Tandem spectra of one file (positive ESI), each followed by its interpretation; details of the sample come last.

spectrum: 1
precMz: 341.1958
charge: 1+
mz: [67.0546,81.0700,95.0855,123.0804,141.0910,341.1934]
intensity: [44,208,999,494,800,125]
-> Ion formula C18H29O6+; adduct and structure open. Confidence 0.98. tR 4.8 min.
Assigned peaks: 67.0546: C5H7+; 81.0700: C6H9+; 95.0855: C7H11+; 123.0804: C8H11O+; 141.0910: C8H13O2+; 341.1934: C18H29O6+ (precursor)

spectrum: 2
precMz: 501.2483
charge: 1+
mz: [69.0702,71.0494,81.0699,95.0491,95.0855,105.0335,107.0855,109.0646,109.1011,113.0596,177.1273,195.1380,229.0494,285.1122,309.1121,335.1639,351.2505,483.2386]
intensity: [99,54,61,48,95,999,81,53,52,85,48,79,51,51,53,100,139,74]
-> Ion formula C28H37O8+; adduct and structure open. Confidence 0.96. tR 4.8 min.
Assigned peaks: 69.0702: C5H9+; 71.0494: C4H7O+; 81.0699: C6H9+; 95.0491: C6H7O+; 95.0855: C7H11+; 105.0335: C7H5O+; 107.0855: C8H11+; 109.0646: C7H9O+; 109.1011: C8H13+; 113.0596: C6H9O2+; 177.1273: C12H17O+; 195.1380: C12H19O2+; 229.0494: C13H9O4+; 285.1122: C17H17O4+; 309.1121: C19H17O4+; 335.1639: C22H23O3+; 483.2386: C28H35O7+

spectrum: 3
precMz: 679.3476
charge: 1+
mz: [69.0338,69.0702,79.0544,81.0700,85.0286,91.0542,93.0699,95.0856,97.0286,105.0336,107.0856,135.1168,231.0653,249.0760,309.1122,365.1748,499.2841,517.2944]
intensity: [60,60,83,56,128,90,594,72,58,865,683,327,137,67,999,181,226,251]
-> Ion formula C39H51O10+; adduct and structure open. Confidence 0.97. tR 4.9 min.
Assigned peaks: 69.0338: C4H5O+; 69.0702: C5H9+; 79.0544: C6H7+; 81.0700: C6H9+; 85.0286: C4H5O2+; 91.0542: C7H7+; 93.0699: C7H9+; 95.0856: C7H11+; 97.0286: C5H5O2+; 105.0336: C7H5O+; 107.0856: C8H11+; 135.1168: C10H15+; 231.0653: C13H11O4+; 249.0760: C13H13O5+; 309.1122: C19H17O4+; 365.1748: C23H25O4+; 499.2841: C33H39O4+; 517.2944: C33H41O5+

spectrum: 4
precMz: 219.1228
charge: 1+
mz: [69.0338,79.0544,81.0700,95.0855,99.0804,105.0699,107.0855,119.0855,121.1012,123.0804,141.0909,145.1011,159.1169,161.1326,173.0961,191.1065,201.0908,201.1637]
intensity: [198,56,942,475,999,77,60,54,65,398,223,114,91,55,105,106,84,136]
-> Likely formula C10H18O5 ([M+H]+, ion C10H19O5+). Confidence 0.97. tR 5.0 min.
Candidates for C10H18O5 [M+H]+, with the chance of each: 5-acetyloxy-3-hydroxyoctanoic acid, CCCC(CC(O)CC(=O)O)OC(C)=O: 0.09; 8-acetyloxy-3-hydroxyoctanoic acid, CC(=O)OCCCCCC(O)CC(=O)O: 0.06; something else: 0.85
Assigned peaks: 69.0338: C4H5O+; 79.0544: C6H7+; 81.0700: C6H9+; 95.0855: C7H11+; 99.0804: C6H11O+; 105.0699: C8H9+; 107.0855: C8H11+; 119.0855: C9H11+; 123.0804: C8H11O+; 141.0909: C8H13O2+

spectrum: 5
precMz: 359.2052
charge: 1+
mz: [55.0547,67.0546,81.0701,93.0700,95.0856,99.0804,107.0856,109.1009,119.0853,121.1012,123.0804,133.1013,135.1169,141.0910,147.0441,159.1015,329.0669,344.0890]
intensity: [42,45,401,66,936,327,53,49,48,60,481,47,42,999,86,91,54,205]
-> Ion formula C18H31O7+; adduct and structure open. Confidence 0.96. tR 5.0 min.
Assigned peaks: 55.0547: C4H7+; 67.0546: C5H7+; 81.0701: C6H9+; 93.0700: C7H9+; 95.0856: C7H11+; 99.0804: C6H11O+; 107.0856: C8H11+; 109.1009: C8H13+; 119.0853: C9H11+; 123.0804: C8H11O+; 133.1013: C10H13+; 135.1169: C10H15+; 141.0910: C8H13O2+; 147.0441: C9H7O2+; 159.1015: C8H15O3+

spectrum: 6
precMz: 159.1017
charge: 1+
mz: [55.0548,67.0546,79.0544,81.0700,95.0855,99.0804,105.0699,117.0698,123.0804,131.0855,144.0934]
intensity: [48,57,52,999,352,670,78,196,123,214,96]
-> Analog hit: FA 12:1;O | [M+H]+ | delta -56.0626 | -C4H8. That gives C8H14O3 ([M+H]+). The scaffold is a hypothesis. tR 5.0 min.
Assigned peaks: 55.0548: C4H7+; 67.0546: C5H7+; 79.0544: C6H7+; 81.0700: C6H9+; 95.0855: C7H11+; 99.0804: C6H11O+; 105.0699: C8H9+; 123.0804: C8H11O+

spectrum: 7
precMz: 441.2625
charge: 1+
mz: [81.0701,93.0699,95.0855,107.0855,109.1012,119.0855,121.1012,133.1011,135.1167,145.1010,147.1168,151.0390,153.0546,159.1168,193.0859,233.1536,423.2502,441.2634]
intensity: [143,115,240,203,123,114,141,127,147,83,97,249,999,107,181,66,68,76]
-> Ion formula C27H37O5+; adduct and structure open. Confidence 0.99. tR 5.0 min.
Assigned peaks: 81.0701: C6H9+; 93.0699: C7H9+; 95.0855: C7H11+; 107.0855: C8H11+; 109.1012: C8H13+; 119.0855: C9H11+; 133.1011: C10H13+; 135.1167: C10H15+; 145.1010: C11H13+; 147.1168: C11H15+; 151.0390: C8H7O3+; 153.0546: C8H9O3+; 159.1168: C12H15+; 193.0859: C11H13O3+; 233.1536: C15H21O2+; 441.2634: C27H37O5+ (precursor)

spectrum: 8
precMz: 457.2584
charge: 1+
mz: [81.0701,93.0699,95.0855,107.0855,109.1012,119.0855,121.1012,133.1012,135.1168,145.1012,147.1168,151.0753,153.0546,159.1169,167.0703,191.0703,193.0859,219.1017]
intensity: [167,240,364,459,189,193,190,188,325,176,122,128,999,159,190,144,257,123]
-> Ion formula C27H37O6+; adduct and structure open. Confidence 0.98. tR 5.1 min.
Assigned peaks: 81.0701: C6H9+; 93.0699: C7H9+; 95.0855: C7H11+; 107.0855: C8H11+; 109.1012: C8H13+; 119.0855: C9H11+; 133.1012: C10H13+; 135.1168: C10H15+; 145.1012: C11H13+; 147.1168: C11H15+; 151.0753: C9H11O2+; 153.0546: C8H9O3+; 159.1169: C12H15+; 167.0703: C9H11O3+; 191.0703: C11H11O3+; 193.0859: C11H13O3+; 219.1017: C13H15O3+

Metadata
Source given for the study: environmental samples
Instrument: Q Exactive
Sample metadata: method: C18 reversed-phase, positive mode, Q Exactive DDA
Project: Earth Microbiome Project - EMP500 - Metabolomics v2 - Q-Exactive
